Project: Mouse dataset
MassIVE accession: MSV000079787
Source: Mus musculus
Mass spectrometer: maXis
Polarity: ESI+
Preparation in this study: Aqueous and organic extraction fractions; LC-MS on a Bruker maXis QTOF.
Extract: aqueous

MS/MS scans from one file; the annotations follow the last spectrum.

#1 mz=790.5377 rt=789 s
109.102 | 32; 119.085 | 41 [C9H11+]; 124.997 | 33; 146.982 | 44; 157.102 | 40;
164.006 | 32; 184.074 | 1000; 185.076 | 152; 385.265 | 57; 605.547 | 68 [C39H73O4+];
606.547 | 38; 646.494 | 49 [C39H69NO4P+]; 649.516 | 521 [C43H69O4+]; 650.520 | 321; 651.530 | 109 [C43H71O4+];
745.454 | 34; 787.593 | 56; 788.616 | 48
#2 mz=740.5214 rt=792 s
105.067 | 56; 119.084 | 71 [C9H11+]; 135.112 | 57; 146.983 | 60 [C4H4O4P+]; 184.074 | 341;
203.178 | 84 [C15H23+]; 239.237 | 62 [C16H31O+]; 269.221 | 68; 282.277 | 70 [C18H36NO+]; 313.274 | 331 [C19H37O3+];
314.276 | 64; 330.278 | 109 [C22H36NO+]; 361.274 | 60 [C23H37O3+]; 367.275 | 73; 598.478 | 67;
599.500 | 1000 [C39H67O4+]; 600.505 | 305; 601.509 | 115
#3 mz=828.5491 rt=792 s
146.980 | 532 [C2H5NaO4P+]; 184.073 | 379; 266.279 | 51; 305.981 | 73; 441.244 | 87;
513.229 | 121; 623.501 | 240; 624.505 | 87; 625.506 | 96; 645.484 | 1000;
646.483 | 568; 647.483 | 165; 649.505 | 136; 747.005 | 64; 769.476 | 580 [C43H71NaO8P+ (loss of C3H9N)];
770.478 | 414 [C43H72NaO8P+•]; 771.474 | 145 [C42H71NNaO8P+•]; 828.552 | 882 [C46H80NNaO8P+ (precursor)]
#4 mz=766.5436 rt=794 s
105.075 | 55; 120.963 | 69; 125.002 | 60; 131.090 | 65; 146.982 | 106;
164.008 | 61; 184.073 | 1000; 185.077 | 55; 279.269 | 59; 339.287 | 94 [C21H39O3+];
340.286 | 85 [C20H38NO3+]; 623.500 | 146; 624.505 | 86; 625.515 | 393; 626.516 | 185;
627.528 | 62; 629.489 | 85 [C36H70O6P+]; 727.463 | 71
#5 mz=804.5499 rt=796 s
146.980 | 157; 184.073 | 1000; 185.074 | 53; 599.501 | 60 [C39H67O4+]; 600.512 | 40;
621.484 | 281; 622.487 | 147; 623.492 | 38; 745.477 | 212 [C43H70O8P+ (loss of C3H9N)]; 746.479 | 93;
804.548 | 274 [C46H79NO8P+ (precursor)]
#6 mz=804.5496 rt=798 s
146.982 | 407 [C2H5NaO4P+]; 184.073 | 1000; 185.076 | 32; 313.273 | 75 [C19H37O3+]; 489.237 | 83 [C25H39NaO6P+];
599.502 | 175; 600.507 | 65; 621.484 | 579; 622.488 | 266; 623.489 | 74;
745.476 | 477 [C41H71NaO8P+ (loss of C3H9N)]; 746.476 | 203; 747.484 | 58; 802.542 | 39; 804.548 | 554
#7 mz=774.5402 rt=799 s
109.098 | 56; 117.069 | 60 [C9H9+]; 145.101 | 67 [C11H13+]; 184.073 | 536; 185.074 | 59;
292.300 | 72 [C20H38N+]; 354.278 | 88; 385.272 | 1000; 386.275 | 200; 387.274 | 57;
387.301 | 71; 390.276 | 138; 391.275 | 75; 633.516 | 99; 635.535 | 135 [C43H71O3+];
728.458 | 68; 771.514 | 50; 772.610 | 60
#8 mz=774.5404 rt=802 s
95.087 | 84; 107.085 | 106 [C8H11+]; 119.087 | 98; 147.114 | 120; 163.115 | 99;
184.073 | 839; 385.272 | 1000; 386.275 | 358; 387.286 | 102 [C25H39O3+]; 390.273 | 257 [C20H41NO4P+];
391.275 | 151; 464.318 | 85; 595.463 | 103; 633.515 | 102; 634.526 | 115;
635.539 | 140 [C43H71O3+]; 730.470 | 93; 772.631 | 96
#9 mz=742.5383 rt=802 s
95.084 | 78 [C7H11+]; 120.965 | 94; 121.099 | 105 [C9H13+]; 164.007 | 125; 184.073 | 762;
185.075 | 70; 263.238 | 74; 313.276 | 165 [C22H35N+•]; 314.278 | 71; 463.216 | 69;
599.504 | 171 [C39H67O4+]; 600.506 | 90 [C35H71NO4P+]; 601.517 | 1000 [C39H69O4+]; 602.522 | 489; 603.525 | 132;
605.496 | 102; 683.455 | 71; 703.457 | 182
#10 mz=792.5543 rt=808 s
119.087 | 32; 133.101 | 38; 146.978 | 63; 184.073 | 1000; 185.074 | 67;
341.303 | 52 [C21H41O3+]; 354.277 | 89; 355.280 | 32; 385.266 | 36; 482.333 | 33;
605.555 | 40; 649.508 | 48; 651.532 | 530 [C43H71O4+]; 652.536 | 231; 653.537 | 52;
780.536 | 52; 789.592 | 33; 790.530 | 32
#11 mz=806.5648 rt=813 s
146.982 | 205; 184.073 | 1000; 185.074 | 46; 601.514 | 78 [C39H69O4+]; 602.522 | 31;
621.483 | 68; 622.491 | 31; 623.496 | 133; 624.505 | 50; 745.474 | 56;
747.488 | 114 [C43H72O8P+ (loss of C3H9N)]; 748.496 | 54; 749.487 | 31; 804.549 | 49; 806.561 | 189 [C46H81NO8P+ (precursor)]
#12 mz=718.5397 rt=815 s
95.086 | 48 [C7H11+]; 109.100 | 92 [C8H13+]; 163.146 | 52; 165.172 | 64; 184.072 | 1000;
185.076 | 50; 239.238 | 66; 308.296 | 74 [C20H38NO+]; 309.291 | 56; 313.268 | 55;
324.150 | 45; 326.188 | 57; 536.321 | 47; 575.498 | 63 [C37H67O4+]; 576.505 | 52 [C33H71NO4P+];
577.519 | 935 [C37H69O4+]; 578.520 | 389; 579.526 | 165
#13 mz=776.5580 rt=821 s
119.080 | 109; 133.102 | 91 [C10H13+]; 135.114 | 111; 136.085 | 98; 146.981 | 188;
173.130 | 119; 184.074 | 370; 307.294 | 212; 308.306 | 114; 385.274 | 1000 [C25H37O3+];
386.278 | 376; 392.286 | 231; 575.498 | 104 [C37H67O4+]; 597.482 | 187; 635.522 | 127;
637.547 | 122; 721.478 | 93; 731.495 | 104 [C43H72O7P+ (loss of C2H7N)]
#14 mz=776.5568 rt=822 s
121.101 | 80 [C9H13+]; 146.982 | 104; 164.006 | 140; 184.073 | 193; 199.144 | 67;
294.315 | 74 [C20H40N+]; 307.298 | 76 [C21H39O+]; 385.273 | 1000; 386.277 | 145; 387.291 | 109;
389.306 | 65; 392.293 | 162; 393.295 | 115 [C24H41O4+]; 597.483 | 79; 635.536 | 168;
637.551 | 100 [C43H73O3+]; 721.493 | 237; 776.559 | 70 [C45H79NO7P+ (precursor)]
#15 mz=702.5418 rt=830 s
109.102 | 71 [C8H13+]; 112.086 | 69; 149.132 | 78 [C11H17+]; 155.013 | 101; 184.072 | 180;
247.238 | 104; 265.253 | 82 [C18H33O+]; 266.285 | 116; 279.267 | 115 [C19H35O+]; 311.261 | 72;
313.267 | 131; 339.289 | 1000 [C21H39O3+]; 340.294 | 280; 364.260 | 237; 390.275 | 78 [C20H41NO4P+];
561.518 | 145 [C37H69O3+]; 562.533 | 91 [C33H73NO3P+]; 563.562 | 70
#16 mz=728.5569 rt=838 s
95.095 | 116; 153.124 | 123; 163.141 | 112; 164.008 | 159; 184.073 | 698;
292.283 | 103; 337.269 | 220; 338.269 | 131 [C20H36NO3+]; 339.289 | 1000 [C21H39O3+]; 340.291 | 157;
365.297 | 305; 390.279 | 133 [C27H36NO+]; 391.276 | 122; 429.290 | 99; 588.537 | 134;
589.548 | 141; 725.478 | 114; 726.553 | 108
#17 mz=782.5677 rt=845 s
146.981 | 154 [C2H5NaO4P+]; 151.145 | 54; 175.141 | 33; 178.162 | 36; 184.074 | 1000;
185.075 | 52; 210.787 | 33; 437.269 | 32; 577.516 | 46; 599.499 | 88;
600.509 | 33; 639.559 | 35; 670.438 | 34; 723.494 | 79 [C39H73NaO8P+ (loss of C3H9N)]; 760.518 | 33;
779.490 | 39; 780.432 | 37; 782.566 | 95
#18 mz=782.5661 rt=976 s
146.980 | 754 [C2H5NaO4P+]; 174.952 | 111; 184.074 | 1000; 185.079 | 169; 226.950 | 110;
378.910 | 93; 392.325 | 94; 478.325 | 109; 577.511 | 252; 578.517 | 152;
599.495 | 638; 600.497 | 127; 641.570 | 92; 723.484 | 352; 724.494 | 162;
724.560 | 87; 780.539 | 126; 782.562 | 577 [C42H82NNaO8P+ (precursor)]

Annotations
1 (790.5377): Composition C45H77NO8P+; not identified further.
2 (740.5214): Composition C41H75NO8P+; not identified further. Likely class: Glycerophospholipids. (p = 1.00)
3 (828.5491): Composition C46H80NNaO8P+; not identified further. Likely class: Glycerophospholipids.
4 (766.5436): Ion C43H77NO8P+, likely [M+H]+ of C43H76NO8P; structure open. Likely class: Glycerophospholipids.
5 (804.5499): Lipid PC 38:7 (C46H78NO8P, [M+H]+); chains and positions are not fixed. (p = 0.93)
6 (804.5496): Composition C44H80NNaO8P+; not identified further. Likely class: Glycerophospholipids.
7 (774.5402): Composition C45H77NO7P+; not identified further. Likely class: Glycerophospholipids.
8 (774.5404): Composition C45H77NO7P+; not identified further. Likely class: Glycerophospholipids. (p = 1.00)
9 (742.5383): Composition C41H77NO8P+; not identified further. Likely class: Glycerophospholipids. (p = 0.99)
10 (792.5543): Composition C45H79NO8P+; not identified further. Likely class: Glycerophospholipids.
11 (806.5648): Ion C46H81NO8P+, likely [M+H]+ of C46H80NO8P; structure open. Likely class: Glycerophospholipids.
12 (718.5397): Composition C39H77NO8P+; not identified further. Likely class: Glycerophospholipids.
13 (776.5580): Composition C45H79NO7P+; not identified further. Likely class: Glycerophospholipids. (p = 0.99)
14 (776.5568): Composition C45H79NO7P+; not identified further. Likely class: Glycerophospholipids. (p = 0.99)
15 (702.5418): Composition C39H77NO7P+; not identified further. Likely class: Glycerophospholipids. (p = 0.96)
16 (728.5569): Composition C41H79NO7P+; not identified further. Likely class: Glycerophospholipids.
17 (782.5677): Composition C42H82NNaO8P+; not identified further. Likely class: Glycerophospholipids.
18 (782.5661): Composition C42H82NNaO8P+; not identified further. Likely class: Glycerophospholipids. (p = 1.00)
